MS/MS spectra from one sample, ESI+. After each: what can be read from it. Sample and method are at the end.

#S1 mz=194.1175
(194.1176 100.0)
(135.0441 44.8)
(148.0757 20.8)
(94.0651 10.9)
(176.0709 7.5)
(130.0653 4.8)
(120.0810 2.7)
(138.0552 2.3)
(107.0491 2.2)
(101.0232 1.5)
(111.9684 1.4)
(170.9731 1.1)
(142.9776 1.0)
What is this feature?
Composition C11H16NO2+; not identified further. Confidence 1.00. RT 159 s.
Peak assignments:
  194.1176: C11H16NO2+ (precursor)
  148.0757: C9H10NO+ loss of C2H6O
  138.0552: C7H8NO2+ loss of C4H8
  135.0441: C8H7O2+ loss of C3H9N
  130.0653: C9H8N+ loss of C2H8O2
  120.0810: C8H10N+ loss of C3H6O2
  107.0491: C7H7O+ loss of C4H9NO
  94.0651: C6H8N+ loss of C5H8O2
Chance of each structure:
  isoproterenol, CC(C)NCC(O)c1ccc(O)c(O)c1 as [M+H-H2O]+: 0.14
  2-phenyl-2-(propan-2-ylamino)acetic acid, CC(C)NC(C(=O)O)c1ccccc1 as [M+H]+: 0.06
  (4-carboxyphenyl)methyl-trimethylazanium, C[N+](C)(C)Cc1ccc(C(=O)O)cc1 as [M]+: 0.05
  2-phenyl-2-(propylamino)acetic acid, CCCNC(C(=O)O)c1ccccc1 as [M+H]+: 0.04
  none of these: 0.71

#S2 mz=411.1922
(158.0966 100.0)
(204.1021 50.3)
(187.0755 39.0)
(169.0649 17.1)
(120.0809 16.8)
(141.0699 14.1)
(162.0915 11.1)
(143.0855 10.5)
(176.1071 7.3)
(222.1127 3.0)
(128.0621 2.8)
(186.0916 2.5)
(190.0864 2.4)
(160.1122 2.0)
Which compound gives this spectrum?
Ion C23H27N2O5+, likely [M+H]+ of C23H26N2O5; structure open. Class: Carboxylic acids and derivatives. Confidence 0.97. RT 185 s.
Peak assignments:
  204.1021: C12H14NO2+
  187.0755: C12H11O2+
  176.1071: C11H14NO+
  169.0649: C12H9O+
  162.0915: C10H12NO+
  158.0966: C11H12N+
  143.0855: C11H11+
  141.0699: C11H9+
  120.0809: C8H10N+

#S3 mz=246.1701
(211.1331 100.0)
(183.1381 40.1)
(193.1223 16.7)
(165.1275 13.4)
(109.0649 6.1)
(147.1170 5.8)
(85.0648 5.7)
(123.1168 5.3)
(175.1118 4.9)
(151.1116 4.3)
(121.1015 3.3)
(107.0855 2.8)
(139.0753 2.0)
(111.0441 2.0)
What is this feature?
Ion C12H24NO4+, likely [M+NH4]+ of C12H20O4; structure open. Confidence 0.98. RT 200 s.
Peak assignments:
  211.1331: C12H19O3+ loss of H2O + NH3
  193.1223: C12H17O2+ loss of 2 H2O + NH3
  183.1381: C11H19O2+ loss of CH5NO2
  175.1118: C12H15O+ loss of H9NO3
  165.1275: C11H17O+ loss of CH7NO3
  151.1116: C10H15O+ loss of C2H9NO3
  147.1170: C11H15+ loss of CH9NO4
  123.1168: C9H15+ loss of C3H9NO4
  109.0649: C7H9O+ loss of C5H15NO3
  85.0648: C5H9O+ loss of C7H15NO3

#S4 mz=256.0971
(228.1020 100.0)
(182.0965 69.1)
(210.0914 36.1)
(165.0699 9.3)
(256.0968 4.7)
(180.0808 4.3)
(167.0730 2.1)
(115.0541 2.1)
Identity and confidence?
Ion C15H14NO3+, likely [M+H]+ of C15H13NO3; structure open. Confidence 0.80. RT 191 s.
Peak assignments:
  256.0968: C15H14NO3+ (precursor)
  228.1020: C14H14NO2+ loss of CO
  210.0914: C14H12NO+ loss of CH2O2
  182.0965: C13H12N+ loss of C2H2O3
  180.0808: C13H10N+ loss of C2H4O3
  165.0699: C13H9+ loss of C2H5NO3
Chance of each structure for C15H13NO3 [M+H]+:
  O=Cc1ccc2n1C(Cc1ccccc1)C(=O)OC2: 0.31
  none of these: 0.69

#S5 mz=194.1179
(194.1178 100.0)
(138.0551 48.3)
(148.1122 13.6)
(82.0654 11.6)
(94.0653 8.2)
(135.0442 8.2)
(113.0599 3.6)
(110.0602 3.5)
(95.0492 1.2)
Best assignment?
Composition C11H16NO2+; not identified further. Possibly formed in the source. Confidence 1.00. RT 182 s.
Peak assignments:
  194.1178: C11H16NO2+ (precursor)
  148.1122: C10H14N+ loss of CH2O2
  138.0551: C7H8NO2+ loss of C4H8
  135.0442: C8H7O2+ loss of C3H9N
  113.0599: C6H9O2+ loss of C5H7N
  110.0602: C6H8NO+ loss of C5H8O
  94.0653: C6H8N+ loss of C5H8O2
  82.0654: C5H8N+ loss of C6H8O2

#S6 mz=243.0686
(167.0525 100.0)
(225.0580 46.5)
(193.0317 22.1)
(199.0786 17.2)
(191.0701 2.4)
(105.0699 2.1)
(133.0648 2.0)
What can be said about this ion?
Ion C11H15O4S+, likely [M+H]+ of C11H14O4S; structure open. Confidence 0.99. RT 172 s.
Peak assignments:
  225.0580: C11H13O3S+ loss of H2O
  199.0786: C10H15O2S+ loss of CO2
  193.0317: C10H9O2S+ loss of CH6O2
  167.0525: C9H11OS+ loss of C2H4O3
Chance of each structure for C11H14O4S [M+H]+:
  COC(=CC(=O)O)C1=C(C)SC(C)CC1=O: 0.44
  COC(=CC(=O)O)C1=C(C)SC(=O)CC1C: 0.18
  3,4-diethyl-5-methoxycarbonylthiophene-2-carboxylic acid, CCc1c(C(=O)O)sc(C(=O)OC)c1CC: 0.03
  none of these: 0.35

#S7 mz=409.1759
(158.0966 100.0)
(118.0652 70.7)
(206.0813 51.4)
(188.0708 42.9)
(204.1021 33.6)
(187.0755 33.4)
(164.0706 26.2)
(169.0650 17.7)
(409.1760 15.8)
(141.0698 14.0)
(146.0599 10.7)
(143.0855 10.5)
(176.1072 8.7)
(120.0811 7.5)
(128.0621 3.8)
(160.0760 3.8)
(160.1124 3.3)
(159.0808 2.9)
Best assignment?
Composition C23H25N2O5+; not identified further. Class: Carboxylic acids and derivatives. Confidence 0.94. RT 156 s.
Peak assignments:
  409.1760: C23H25N2O5+ (precursor)
  206.0813: C11H12NO3+
  204.1021: C12H14NO2+
  188.0708: C11H10NO2+
  187.0755: C12H11O2+
  176.1072: C11H14NO+
  169.0650: C12H9O+
  164.0706: C9H10NO2+
  158.0966: C11H12N+
  146.0599: C9H8NO+
  143.0855: C11H11+
  141.0698: C11H9+
  120.0811: C8H10N+
  118.0652: C8H8N+

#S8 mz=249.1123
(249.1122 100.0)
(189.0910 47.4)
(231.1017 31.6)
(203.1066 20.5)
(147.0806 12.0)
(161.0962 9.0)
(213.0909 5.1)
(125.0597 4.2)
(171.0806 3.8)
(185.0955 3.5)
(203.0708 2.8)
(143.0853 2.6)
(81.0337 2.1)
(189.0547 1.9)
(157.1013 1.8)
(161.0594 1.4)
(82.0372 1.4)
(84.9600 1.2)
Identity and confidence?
Level 3: related to the [M+H]+ ion of 7,8-dihydroxy-3,5,7-trimethyl-8H-isochromen-6-one, CC1=CC2=C(C)C(=O)C(C)(O)C(O)C2=CO1, with +C2H2 (+26.0157 Da). Ion C14H17O4+, neutral C14H16O4. The formula is firmer than the structure. RT 168 s.
Peak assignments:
  249.1122: C14H17O4+ (precursor)
  231.1017: C14H15O3+ loss of H2O
  203.1066: C13H15O2+ loss of CH2O2
  189.0910: C12H13O2+ loss of C2H4O2
  185.0955: C13H13O+ loss of CH2O2 + H2O
  171.0806: C12H11O+ loss of C2H6O3
  161.0962: C11H13O+ loss of C3H4O3
  161.0594: C10H9O2+ loss of C4H8O2
  157.1013: C12H13+ loss of C2H4O4
  147.0806: C10H11O+ loss of C4H6O3
  143.0853: C11H11+ loss of C3H6O4
  81.0337: C5H5O+ loss of C9H12O3

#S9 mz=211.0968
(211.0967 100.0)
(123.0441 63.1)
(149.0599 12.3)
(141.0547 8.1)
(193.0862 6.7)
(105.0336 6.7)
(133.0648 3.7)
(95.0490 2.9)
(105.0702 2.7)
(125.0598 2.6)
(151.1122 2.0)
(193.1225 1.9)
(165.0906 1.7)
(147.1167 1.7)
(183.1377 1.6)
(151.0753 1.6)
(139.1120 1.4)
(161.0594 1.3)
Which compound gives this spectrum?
Composition C11H15O4+; not identified further. Confidence 1.00. RT 205 s.
Peak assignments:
  211.0967: C11H15O4+ (precursor)
  193.0862: C11H13O3+ loss of H2O
  149.0599: C9H9O2+ loss of C2H6O2
  141.0547: C7H9O3+ loss of C4H6O
  133.0648: C9H9O+ loss of C2H6O3
  125.0598: C7H9O2+ loss of C4H6O2
  123.0441: C7H7O2+ loss of C4H8O2
  105.0702: C8H9+ loss of C3H6O4
  105.0336: C7H5O+ loss of C4H10O3
  95.0490: C6H7O+ loss of C5H8O3

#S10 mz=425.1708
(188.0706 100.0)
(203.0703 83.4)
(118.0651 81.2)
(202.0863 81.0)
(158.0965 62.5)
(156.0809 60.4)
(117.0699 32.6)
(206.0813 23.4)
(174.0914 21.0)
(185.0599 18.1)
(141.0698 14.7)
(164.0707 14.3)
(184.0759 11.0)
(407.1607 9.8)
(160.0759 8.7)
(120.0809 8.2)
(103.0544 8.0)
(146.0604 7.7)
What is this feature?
Composition C23H25N2O6+; not identified further. Class: Carboxylic acids and derivatives. Confidence 0.96. RT 161 s.
Peak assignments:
  407.1607: C23H23N2O5+ loss of H2O
  206.0813: C11H12NO3+
  203.0703: C12H11O3+
  202.0863: C12H12NO2+
  188.0706: C11H10NO2+
  185.0599: C12H9O2+
  184.0759: C12H10NO+
  174.0914: C11H12NO+
  164.0707: C9H10NO2+
  160.0759: C10H10NO+
  158.0965: C11H12N+
  156.0809: C11H10N+
  146.0604: C9H8NO+
  141.0698: C11H9+
  120.0809: C8H10N+
  118.0651: C8H8N+
  117.0699: C9H9+
  103.0544: C8H7+

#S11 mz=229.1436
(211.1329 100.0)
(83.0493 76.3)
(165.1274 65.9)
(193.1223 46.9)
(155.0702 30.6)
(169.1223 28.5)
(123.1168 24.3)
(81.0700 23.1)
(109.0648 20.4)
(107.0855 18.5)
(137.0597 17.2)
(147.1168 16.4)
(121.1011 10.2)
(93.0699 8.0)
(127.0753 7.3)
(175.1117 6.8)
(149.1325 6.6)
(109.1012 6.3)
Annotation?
Ion C12H21O4+, likely [M+H]+ of C12H20O4; structure open. Confidence 0.96. RT 176 s.
Peak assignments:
  211.1329: C12H19O3+ loss of H2O
  193.1223: C12H17O2+ loss of 2 H2O
  175.1117: C12H15O+ loss of 3 H2O
  169.1223: C10H17O2+ loss of C2H4O2
  165.1274: C11H17O+ loss of CH2O2 + H2O
  155.0702: C8H11O3+ loss of C4H10O
  149.1325: C11H17+ loss of CH4O4
  147.1168: C11H15+ loss of CH6O4
  127.0753: C7H11O2+ loss of C5H10O2
  123.1168: C9H15+ loss of C3H6O4
  121.1011: C9H13+ loss of C3H8O4
  109.1012: C8H13+ loss of C4H8O4
  109.0648: C7H9O+ loss of C5H12O3
  107.0855: C8H11+ loss of C4H10O4
  93.0699: C7H9+ loss of C5H12O4
  83.0493: C5H7O+ loss of C7H14O3
  81.0700: C6H9+ loss of C6H12O4

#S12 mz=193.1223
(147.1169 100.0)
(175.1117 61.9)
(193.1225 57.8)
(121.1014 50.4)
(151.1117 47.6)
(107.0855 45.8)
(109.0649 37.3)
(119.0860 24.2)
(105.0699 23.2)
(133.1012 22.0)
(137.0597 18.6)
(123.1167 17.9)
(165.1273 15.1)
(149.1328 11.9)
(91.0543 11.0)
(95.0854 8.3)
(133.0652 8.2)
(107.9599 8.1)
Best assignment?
Composition C12H17O2+; not identified further. Confidence 1.00. RT 198 s.
Peak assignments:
  193.1225: C12H17O2+ (precursor)
  175.1117: C12H15O+ loss of H2O
  165.1273: C11H17O+ loss of CO
  151.1117: C10H15O+ loss of C2H2O
  149.1328: C11H17+ loss of CO2
  147.1169: C11H15+ loss of CH2O2
  137.0597: C8H9O2+ loss of C4H8
  133.1012: C10H13+ loss of C2H4O2
  133.0652: C9H9O+ loss of C3H8O
  123.1167: C9H15+ loss of C3H2O2
  121.1014: C9H13+ loss of C3H4O2
  119.0860: C9H11+ loss of C3H6O2
  109.0649: C7H9O+ loss of C5H8O
  107.0855: C8H11+ loss of C4H6O2
  105.0699: C8H9+ loss of C4H8O2
  95.0854: C7H11+ loss of C5H6O2
  91.0543: C7H7+ loss of C5H10O2

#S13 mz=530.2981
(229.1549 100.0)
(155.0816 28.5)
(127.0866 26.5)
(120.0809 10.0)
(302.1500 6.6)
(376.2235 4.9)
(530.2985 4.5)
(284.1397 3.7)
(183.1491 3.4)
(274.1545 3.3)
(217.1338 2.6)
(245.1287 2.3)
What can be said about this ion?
Ion C27H40N5O6+, likely [M+H]+ of C27H39N5O6; structure open. Class: Polypeptides. Confidence 0.98. RT 171 s.
Peak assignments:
  530.2985: C27H40N5O6+ (precursor)
  376.2235: C20H30N3O4+ loss of C7H10N2O2
  302.1500: C16H20N3O3+
  229.1549: C11H21N2O3+
  155.0816: C7H11N2O2+
  127.0866: C6H11N2O+
  120.0809: C8H10N+
Chance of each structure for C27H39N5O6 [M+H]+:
  CCC(C)C(NC(=O)C1CCCN1C(=O)C(Cc1ccccc1)NC(=O)C1CCCN1C(=O)CN)C(=O)O: 0.49
  CC(C)CC(NC(=O)C1CCCN1C(=O)C(Cc1ccccc1)NC(=O)C1CCCN1C(=O)CN)C(=O)O: 0.21
  none of these: 0.30

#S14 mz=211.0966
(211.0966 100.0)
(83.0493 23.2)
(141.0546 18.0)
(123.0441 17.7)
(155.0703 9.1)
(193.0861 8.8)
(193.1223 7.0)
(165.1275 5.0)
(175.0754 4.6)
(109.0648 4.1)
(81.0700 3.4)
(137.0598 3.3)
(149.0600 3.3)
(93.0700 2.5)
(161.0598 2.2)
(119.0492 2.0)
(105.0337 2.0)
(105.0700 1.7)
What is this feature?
Composition C11H15O4+; not identified further. Confidence 1.00. RT 155 s.
Peak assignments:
  211.0966: C11H15O4+ (precursor)
  193.0861: C11H13O3+ loss of H2O
  175.0754: C11H11O2+ loss of 2 H2O
  161.0598: C10H9O2+ loss of CH6O2
  155.0703: C8H11O3+ loss of C3H4O
  149.0600: C9H9O2+ loss of C2H6O2
  141.0546: C7H9O3+ loss of C4H6O
  137.0598: C8H9O2+ loss of C3H6O2
  123.0441: C7H7O2+ loss of C4H8O2
  119.0492: C8H7O+ loss of C3H8O3
  109.0648: C7H9O+ loss of C4H6O3
  105.0700: C8H9+ loss of C3H6O4
  105.0337: C7H5O+ loss of C4H10O3
  93.0700: C7H9+ loss of C4H6O4
  83.0493: C5H7O+ loss of C6H8O3
  81.0700: C6H9+ loss of C5H6O4

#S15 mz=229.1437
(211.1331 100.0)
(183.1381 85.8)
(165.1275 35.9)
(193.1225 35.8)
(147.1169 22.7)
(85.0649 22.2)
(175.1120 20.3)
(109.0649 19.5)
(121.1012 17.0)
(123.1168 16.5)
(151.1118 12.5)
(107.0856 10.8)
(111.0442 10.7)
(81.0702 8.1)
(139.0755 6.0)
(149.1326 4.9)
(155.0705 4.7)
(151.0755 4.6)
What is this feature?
Ion C12H21O4+, likely [M+H]+ of C12H20O4; structure open. Confidence 0.98. RT 198 s.
Peak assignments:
  211.1331: C12H19O3+ loss of H2O
  193.1225: C12H17O2+ loss of 2 H2O
  183.1381: C11H19O2+ loss of CH2O2
  175.1120: C12H15O+ loss of 3 H2O
  165.1275: C11H17O+ loss of CH2O2 + H2O
  155.0705: C8H11O3+ loss of C4H10O
  151.1118: C10H15O+ loss of C2H6O3
  151.0755: C9H11O2+ loss of C3H10O2
  149.1326: C11H17+ loss of CH4O4
  147.1169: C11H15+ loss of CH6O4
  139.0755: C8H11O2+ loss of C4H10O2
  123.1168: C9H15+ loss of C3H6O4
  121.1012: C9H13+ loss of C3H8O4
  111.0442: C6H7O2+ loss of C6H14O2
  109.0649: C7H9O+ loss of C5H12O3
  107.0856: C8H11+ loss of C4H10O4
  85.0649: C5H9O+ loss of C7H12O3
  81.0702: C6H9+ loss of C6H12O4

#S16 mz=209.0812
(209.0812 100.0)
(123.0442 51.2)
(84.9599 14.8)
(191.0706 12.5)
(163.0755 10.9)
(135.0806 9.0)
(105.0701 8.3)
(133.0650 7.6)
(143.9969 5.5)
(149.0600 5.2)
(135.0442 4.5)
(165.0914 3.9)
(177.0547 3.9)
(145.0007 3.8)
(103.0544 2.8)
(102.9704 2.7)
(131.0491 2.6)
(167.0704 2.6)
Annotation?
Composition C11H13O4+; not identified further. Confidence 1.00. RT 183 s.
Peak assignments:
  209.0812: C11H13O4+ (precursor)
  191.0706: C11H11O3+ loss of H2O
  177.0547: C10H9O3+ loss of CH4O
  167.0704: C9H11O3+ loss of C2H2O
  165.0914: C10H13O2+ loss of CO2
  163.0755: C10H11O2+ loss of CH2O2
  149.0600: C9H9O2+ loss of C2H4O2
  135.0806: C9H11O+ loss of C2H2O3
  135.0442: C8H7O2+ loss of C3H6O2
  133.0650: C9H9O+ loss of C2H4O3
  131.0491: C9H7O+ loss of C2H6O3
  123.0442: C7H7O2+ loss of C4H6O2
  105.0701: C8H9+ loss of C3H4O4
  103.0544: C8H7+ loss of C3H6O4

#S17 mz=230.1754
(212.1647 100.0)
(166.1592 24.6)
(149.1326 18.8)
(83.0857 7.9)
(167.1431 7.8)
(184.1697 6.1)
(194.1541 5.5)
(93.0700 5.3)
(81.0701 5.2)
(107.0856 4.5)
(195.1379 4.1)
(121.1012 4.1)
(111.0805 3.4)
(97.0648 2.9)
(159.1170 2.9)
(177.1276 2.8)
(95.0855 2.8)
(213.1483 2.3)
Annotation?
Ion C12H24NO3+, likely [M+H]+ of C12H23NO3; structure open. Class: Fatty Acyls. Confidence 0.98. RT 202 s.
Peak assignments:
  212.1647: C12H22NO2+ loss of H2O
  195.1379: C12H19O2+ loss of H2O + NH3
  194.1541: C12H20NO+ loss of 2 H2O
  184.1697: C11H22NO+ loss of CH2O2
  167.1431: C11H19O+ loss of CH5NO2
  166.1592: C11H20N+ loss of CH2O2 + H2O
  149.1326: C11H17+ loss of CH7NO3
  121.1012: C9H13+ loss of C3H11NO3
  107.0856: C8H11+ loss of C4H13NO3
  93.0700: C7H9+ loss of C5H15NO3
  83.0857: C6H11+ loss of C6H13NO3
  81.0701: C6H9+ loss of C6H15NO3
Chance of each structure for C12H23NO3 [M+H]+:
  12-amino-12-oxododecanoic acid, NC(=O)CCCCCCCCCCC(=O)O (in silico): 0.21
  none of these: 0.79

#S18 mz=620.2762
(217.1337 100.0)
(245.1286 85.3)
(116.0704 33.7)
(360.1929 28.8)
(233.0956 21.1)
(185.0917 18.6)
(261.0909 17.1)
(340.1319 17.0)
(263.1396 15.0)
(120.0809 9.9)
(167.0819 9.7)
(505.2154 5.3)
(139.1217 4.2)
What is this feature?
Ion C29H42N5O8S+, likely [M+H]+ of C29H41N5O8S; structure open. Class: Polypeptides. Confidence 0.99. RT 164 s.
Peak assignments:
  340.1319: C15H22N3O4S+
  263.1396: C14H19N2O3+
  245.1286: C14H17N2O2+
  217.1337: C13H17N2O+
  185.0917: C8H13N2O3+
  167.0819: C8H11N2O2+
  120.0809: C8H10N+
  116.0704: C5H10NO2+
Chance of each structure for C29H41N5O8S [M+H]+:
  CSCCC(NC(=O)C(N)CCC(=O)O)C(=O)N1CCCC1C(=O)NC(Cc1ccccc1)C(=O)N1CCCC1C(=O)O (in silico): 0.23
  none of these: 0.77

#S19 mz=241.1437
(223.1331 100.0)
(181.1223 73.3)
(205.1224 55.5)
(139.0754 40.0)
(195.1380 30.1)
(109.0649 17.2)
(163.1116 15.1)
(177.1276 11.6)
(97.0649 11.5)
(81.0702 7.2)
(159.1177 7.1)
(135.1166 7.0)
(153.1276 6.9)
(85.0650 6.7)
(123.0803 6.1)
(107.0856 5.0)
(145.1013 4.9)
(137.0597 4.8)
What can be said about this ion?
Composition C13H21O4+; not identified further. Confidence 1.00. RT 193 s.
Peak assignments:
  223.1331: C13H19O3+ loss of H2O
  205.1224: C13H17O2+ loss of 2 H2O
  195.1380: C12H19O2+ loss of CH2O2
  181.1223: C11H17O2+ loss of C2H4O2
  177.1276: C12H17O+ loss of CH2O2 + H2O
  163.1116: C11H15O+ loss of C2H6O3
  159.1177: C12H15+ loss of CH6O4
  153.1276: C10H17O+ loss of C3H4O3
  145.1013: C11H13+ loss of C2H8O4
  139.0754: C8H11O2+ loss of C5H10O2
  137.0597: C8H9O2+ loss of C5H12O2
  135.1166: C10H15+ loss of C3H6O4
  123.0803: C8H11O+ loss of C5H10O3
  109.0649: C7H9O+ loss of C6H12O3
  107.0856: C8H11+ loss of C5H10O4
  97.0649: C6H9O+ loss of C7H12O3
  85.0650: C5H9O+ loss of C8H12O3
  81.0702: C6H9+ loss of C7H12O4

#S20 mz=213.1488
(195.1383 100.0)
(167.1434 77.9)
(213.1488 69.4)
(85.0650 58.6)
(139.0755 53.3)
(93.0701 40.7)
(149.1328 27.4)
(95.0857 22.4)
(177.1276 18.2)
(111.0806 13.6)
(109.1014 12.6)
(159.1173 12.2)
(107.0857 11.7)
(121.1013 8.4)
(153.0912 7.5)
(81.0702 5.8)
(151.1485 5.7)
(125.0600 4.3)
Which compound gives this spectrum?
Ion C12H21O3+, likely [M+H]+ of C12H20O3; structure open. Confidence 0.98. RT 183 s.
Peak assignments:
  213.1488: C12H21O3+ (precursor)
  195.1383: C12H19O2+ loss of H2O
  177.1276: C12H17O+ loss of 2 H2O
  167.1434: C11H19O+ loss of CH2O2
  159.1173: C12H15+ loss of 3 H2O
  153.0912: C9H13O2+ loss of C3H8O
  151.1485: C11H19+ loss of CH2O3
  149.1328: C11H17+ loss of CH2O2 + H2O
  139.0755: C8H11O2+ loss of C4H10O
  125.0600: C7H9O2+ loss of C5H12O
  121.1013: C9H13+ loss of C3H8O3
  111.0806: C7H11O+ loss of C5H10O2
  109.1014: C8H13+ loss of C4H8O3
  107.0857: C8H11+ loss of C4H10O3
  95.0857: C7H11+ loss of C5H10O3
  93.0701: C7H9+ loss of C5H12O3
  85.0650: C5H9O+ loss of C7H12O2
  81.0702: C6H9+ loss of C6H12O3

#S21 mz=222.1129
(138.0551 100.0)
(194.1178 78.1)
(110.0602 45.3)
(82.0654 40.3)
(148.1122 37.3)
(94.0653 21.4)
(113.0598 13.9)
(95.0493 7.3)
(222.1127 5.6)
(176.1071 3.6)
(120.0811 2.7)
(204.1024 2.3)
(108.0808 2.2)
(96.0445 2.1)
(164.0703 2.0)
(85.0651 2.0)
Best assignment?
Ion C12H16NO3+, likely [M+H]+ of C12H15NO3; structure open. Confidence 0.80. RT 184 s.
Peak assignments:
  222.1127: C12H16NO3+ (precursor)
  194.1178: C11H16NO2+ loss of CO
  148.1122: C10H14N+ loss of C2H2O3
  138.0551: C7H8NO2+ loss of C5H8O
  113.0598: C6H9O2+ loss of C6H7NO
  110.0602: C6H8NO+ loss of C6H8O2
  95.0493: C6H7O+ loss of C6H9NO2
  94.0653: C6H8N+ loss of C6H8O3
  82.0654: C5H8N+ loss of C7H8O3
Chance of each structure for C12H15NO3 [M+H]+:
  CCC(C)C1C(=O)OCc2ccc(C=O)n21: 0.42
  Cc1ccc(C=O)n1C1C(=O)OC(C)C1C (in silico): 0.03
  none of these: 0.55

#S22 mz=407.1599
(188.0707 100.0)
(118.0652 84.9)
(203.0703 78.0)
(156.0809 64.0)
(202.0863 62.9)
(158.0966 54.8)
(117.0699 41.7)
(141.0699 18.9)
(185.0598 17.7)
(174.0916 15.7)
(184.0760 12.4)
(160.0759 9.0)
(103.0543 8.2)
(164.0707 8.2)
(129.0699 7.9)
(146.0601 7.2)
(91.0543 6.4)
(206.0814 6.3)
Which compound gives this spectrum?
Composition C23H23N2O5+; not identified further. This ion alone may not settle the call. Confidence 0.91. RT 161 s.
Peak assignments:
  206.0814: C11H12NO3+
  203.0703: C12H11O3+
  202.0863: C12H12NO2+
  188.0707: C11H10NO2+
  185.0598: C12H9O2+
  184.0760: C12H10NO+
  174.0916: C11H12NO+
  164.0707: C9H10NO2+
  160.0759: C10H10NO+
  158.0966: C11H12N+
  156.0809: C11H10N+
  146.0601: C9H8NO+
  141.0699: C11H9+
  129.0699: C10H9+
  118.0652: C8H8N+
  117.0699: C9H9+
  103.0543: C8H7+
  91.0543: C7H7+

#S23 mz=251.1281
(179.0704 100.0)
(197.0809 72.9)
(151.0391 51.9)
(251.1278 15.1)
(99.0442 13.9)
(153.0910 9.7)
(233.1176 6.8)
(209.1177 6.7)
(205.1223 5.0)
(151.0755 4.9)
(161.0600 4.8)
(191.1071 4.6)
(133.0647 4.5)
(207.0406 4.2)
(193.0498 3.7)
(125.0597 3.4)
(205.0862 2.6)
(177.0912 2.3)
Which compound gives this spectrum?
Ion C14H19O4+, likely [M+H]+ of C14H18O4; structure open. Confidence 0.86. RT 196 s.
Peak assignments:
  251.1278: C14H19O4+ (precursor)
  233.1176: C14H17O3+ loss of H2O
  209.1177: C12H17O3+ loss of C2H2O
  205.1223: C13H17O2+ loss of CH2O2
  197.0809: C10H13O4+ loss of C4H6
  191.1071: C12H15O2+ loss of C2H4O2
  179.0704: C10H11O3+ loss of C4H8O
  161.0600: C10H9O2+ loss of C4H10O2
  153.0910: C9H13O2+ loss of C5H6O2
  151.0755: C9H11O2+ loss of C5H8O2
  151.0391: C8H7O3+ loss of C6H12O
  133.0647: C9H9O+ loss of C5H10O3
  99.0442: C5H7O2+ loss of C9H12O2

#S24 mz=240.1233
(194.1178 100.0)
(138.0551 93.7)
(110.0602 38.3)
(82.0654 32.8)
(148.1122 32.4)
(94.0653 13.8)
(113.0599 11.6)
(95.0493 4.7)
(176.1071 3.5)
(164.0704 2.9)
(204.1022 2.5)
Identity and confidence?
Ion C12H18NO4+, likely [M+H]+ of C12H17NO4; structure open. Confidence 0.95. RT 183 s.
Peak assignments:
  194.1178: C11H16NO2+ loss of CH2O2
  148.1122: C10H14N+ loss of C2H4O4
  138.0551: C7H8NO2+ loss of C5H10O2
  113.0599: C6H9O2+ loss of C6H9NO2
  110.0602: C6H8NO+ loss of C6H10O3
  95.0493: C6H7O+ loss of C6H11NO3
  94.0653: C6H8N+ loss of C6H10O4
  82.0654: C5H8N+ loss of C7H10O4

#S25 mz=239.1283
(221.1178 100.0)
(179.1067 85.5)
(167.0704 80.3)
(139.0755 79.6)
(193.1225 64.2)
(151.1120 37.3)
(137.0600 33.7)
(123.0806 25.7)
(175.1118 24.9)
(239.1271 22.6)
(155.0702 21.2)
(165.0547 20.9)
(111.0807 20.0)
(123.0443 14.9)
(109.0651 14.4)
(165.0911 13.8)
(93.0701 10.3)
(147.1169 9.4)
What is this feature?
Ion C13H19O4+, likely [M+H]+ of C13H18O4; structure open. Confidence 0.88. RT 187 s.
Peak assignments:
  239.1271: C13H19O4+ (precursor)
  221.1178: C13H17O3+ loss of H2O
  193.1225: C12H17O2+ loss of CH2O2
  179.1067: C11H15O2+ loss of C2H4O2
  175.1118: C12H15O+ loss of CH2O2 + H2O
  167.0704: C9H11O3+ loss of C4H8O
  165.0911: C10H13O2+ loss of C3H6O2
  165.0547: C9H9O3+ loss of C4H10O
  155.0702: C8H11O3+ loss of C5H8O
  151.1120: C10H15O+ loss of C3H4O3
  147.1169: C11H15+ loss of C2H4O4
  139.0755: C8H11O2+ loss of C5H8O2
  137.0600: C8H9O2+ loss of C5H10O2
  123.0806: C8H11O+ loss of C5H8O3
  123.0443: C7H7O2+ loss of C6H12O2
  111.0807: C7H11O+ loss of C6H8O3
  109.0651: C7H9O+ loss of C6H10O3
  93.0701: C7H9+ loss of C6H10O4

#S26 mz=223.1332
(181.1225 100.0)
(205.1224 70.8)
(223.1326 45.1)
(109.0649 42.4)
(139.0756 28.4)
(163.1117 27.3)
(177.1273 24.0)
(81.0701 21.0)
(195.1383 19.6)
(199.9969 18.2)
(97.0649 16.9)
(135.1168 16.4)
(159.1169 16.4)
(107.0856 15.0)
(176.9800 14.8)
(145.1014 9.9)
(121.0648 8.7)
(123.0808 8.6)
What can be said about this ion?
Composition C13H19O3+; not identified further. Confidence 1.00. RT 192 s.
Peak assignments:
  223.1326: C13H19O3+ (precursor)
  205.1224: C13H17O2+ loss of H2O
  195.1383: C12H19O2+ loss of CO
  181.1225: C11H17O2+ loss of C2H2O
  177.1273: C12H17O+ loss of CH2O2
  163.1117: C11H15O+ loss of C2H4O2
  159.1169: C12H15+ loss of CH2O2 + H2O
  145.1014: C11H13+ loss of C2H6O3
  139.0756: C8H11O2+ loss of C5H8O
  135.1168: C10H15+ loss of C3H4O3
  123.0808: C8H11O+ loss of C5H8O2
  121.0648: C8H9O+ loss of C5H10O2
  109.0649: C7H9O+ loss of C6H10O2
  107.0856: C8H11+ loss of C5H8O3
  97.0649: C6H9O+ loss of C7H10O2
  81.0701: C6H9+ loss of C7H10O3

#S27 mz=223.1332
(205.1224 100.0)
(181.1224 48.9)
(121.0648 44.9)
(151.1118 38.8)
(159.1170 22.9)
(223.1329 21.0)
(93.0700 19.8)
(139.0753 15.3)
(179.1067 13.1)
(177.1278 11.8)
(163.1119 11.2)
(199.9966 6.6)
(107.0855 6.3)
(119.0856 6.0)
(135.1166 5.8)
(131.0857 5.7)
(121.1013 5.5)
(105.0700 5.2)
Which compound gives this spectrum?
Composition C13H19O3+; not identified further. Confidence 1.00. RT 165 s.
Peak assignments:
  223.1329: C13H19O3+ (precursor)
  205.1224: C13H17O2+ loss of H2O
  181.1224: C11H17O2+ loss of C2H2O
  179.1067: C11H15O2+ loss of C2H4O
  177.1278: C12H17O+ loss of CH2O2
  163.1119: C11H15O+ loss of C2H4O2
  159.1170: C12H15+ loss of CH2O2 + H2O
  151.1118: C10H15O+ loss of C3H4O2
  139.0753: C8H11O2+ loss of C5H8O
  135.1166: C10H15+ loss of C3H4O3
  131.0857: C10H11+ loss of C3H8O3
  121.1013: C9H13+ loss of C4H6O3
  121.0648: C8H9O+ loss of C5H10O2
  119.0856: C9H11+ loss of C4H8O3
  107.0855: C8H11+ loss of C5H8O3
  105.0700: C8H9+ loss of C5H10O3
  93.0700: C7H9+ loss of C6H10O3

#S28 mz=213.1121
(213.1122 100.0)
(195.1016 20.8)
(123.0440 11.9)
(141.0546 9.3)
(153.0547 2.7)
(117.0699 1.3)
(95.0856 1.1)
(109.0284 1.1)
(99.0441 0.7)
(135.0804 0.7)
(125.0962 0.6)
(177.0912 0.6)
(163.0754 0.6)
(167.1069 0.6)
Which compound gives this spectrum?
Composition C11H17O4+; not identified further. Confidence 1.00. RT 164 s.
Peak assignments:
  213.1122: C11H17O4+ (precursor)
  195.1016: C11H15O3+ loss of H2O
  153.0547: C8H9O3+ loss of C3H8O
  141.0546: C7H9O3+ loss of C4H8O
  123.0440: C7H7O2+ loss of C4H10O2
  117.0699: C9H9+ loss of C2H8O4
  109.0284: C6H5O2+ loss of C5H12O2
  95.0856: C7H11+ loss of C4H6O4

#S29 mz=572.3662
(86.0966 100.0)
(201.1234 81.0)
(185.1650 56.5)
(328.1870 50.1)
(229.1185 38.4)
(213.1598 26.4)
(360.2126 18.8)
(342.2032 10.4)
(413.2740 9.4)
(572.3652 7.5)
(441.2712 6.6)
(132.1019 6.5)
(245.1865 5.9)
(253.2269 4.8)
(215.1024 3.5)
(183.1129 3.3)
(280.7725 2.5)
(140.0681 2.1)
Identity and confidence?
Ion C27H50N5O8+, likely [M+H]+ of C27H49N5O8; structure open. Confidence 1.00. RT 209 s.
Peak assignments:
  572.3652: C27H50N5O8+ (precursor)
  441.2712: C21H37N4O6+ loss of C6H13NO2
  360.2126: C16H30N3O6+
  342.2032: C16H28N3O5+
  328.1870: C15H26N3O5+
  253.2269: C15H29N2O+
  245.1865: C12H25N2O3+
  229.1185: C10H17N2O4+
  213.1598: C11H21N2O2+
  201.1234: C9H17N2O3+
  185.1650: C10H21N2O+
  132.1019: C6H14NO2+
  86.0966: C5H12N+

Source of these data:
Sample origin: Bacillus subtilis
Acquired on: Q Exactive
Preparation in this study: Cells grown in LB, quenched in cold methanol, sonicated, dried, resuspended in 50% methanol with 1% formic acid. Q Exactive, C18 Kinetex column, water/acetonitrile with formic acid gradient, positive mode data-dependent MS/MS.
Title: Bacillus-Fungus interaction IV
